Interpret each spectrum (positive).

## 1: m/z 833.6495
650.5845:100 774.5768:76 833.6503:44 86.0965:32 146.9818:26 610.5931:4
Lipid SM 42:3;O2 (C47H91N2O6P, [M+Na]+); chains and positions are not fixed. Eluted at 429 s.
Peaks:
- 833.6503 C47H91N2NaO6P+ precursor
- 774.5768 C44H82NNaO6P+ (C3H9N lost)
- 146.9818 C2H5NaO4P+
- 86.0965 C5H12N+

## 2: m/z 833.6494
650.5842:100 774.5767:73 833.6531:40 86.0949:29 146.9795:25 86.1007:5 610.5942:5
Likely formula C47H91N2O6P ([M+Na]+, ion C47H91N2NaO6P+). Class: Sphingolipids. Eluted at 400 s.
Peaks:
- 833.6531 C47H91N2NaO6P+ precursor
- 774.5767 C44H82NNaO6P+ (C3H9N lost)
- 610.5942 C42H76NO+

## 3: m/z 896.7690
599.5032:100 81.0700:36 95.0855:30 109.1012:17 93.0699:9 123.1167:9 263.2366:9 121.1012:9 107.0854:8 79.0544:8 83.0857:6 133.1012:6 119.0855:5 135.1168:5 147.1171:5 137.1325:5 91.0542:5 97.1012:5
Level 3: TG 54:6 | C57H98O6 | [M+NH4]+. Eluted at 532 s.
Peaks:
- 599.5032 C39H67O4+
- 263.2366 C18H31O+
- 147.1171 C11H15+
- 137.1325 C10H17+
- 135.1168 C10H15+
- 133.1012 C10H13+
- 123.1167 C9H15+
- 121.1012 C9H13+
- 119.0855 C9H11+
- 109.1012 C8H13+
- 107.0854 C8H11+
- 97.1012 C7H13+
- 95.0855 C7H11+
- 93.0699 C7H9+
- 91.0542 C7H7+
- 83.0857 C6H11+
- 81.0700 C6H9+
- 79.0544 C6H7+

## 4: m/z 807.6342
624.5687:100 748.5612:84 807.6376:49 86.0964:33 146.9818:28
Lipid SM 40:2;O2 (C45H89N2O6P, [M+Na]+); chains and positions are not fixed. Eluted at 401 s.
Peaks:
- 807.6376 C45H89N2NaO6P+ precursor
- 748.5612 C42H80NNaO6P+ (C3H9N lost)
- 146.9818 C2H5NaO4P+
- 86.0964 C5H12N+

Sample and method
Organism or sample type: Homo sapiens
Mass spectrometer: Q Exactive
Study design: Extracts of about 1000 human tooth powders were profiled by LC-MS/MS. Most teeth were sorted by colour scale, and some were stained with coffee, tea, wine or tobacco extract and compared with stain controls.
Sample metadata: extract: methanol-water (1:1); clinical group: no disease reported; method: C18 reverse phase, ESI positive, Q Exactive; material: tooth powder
Dataset: phase2 1000 teeth
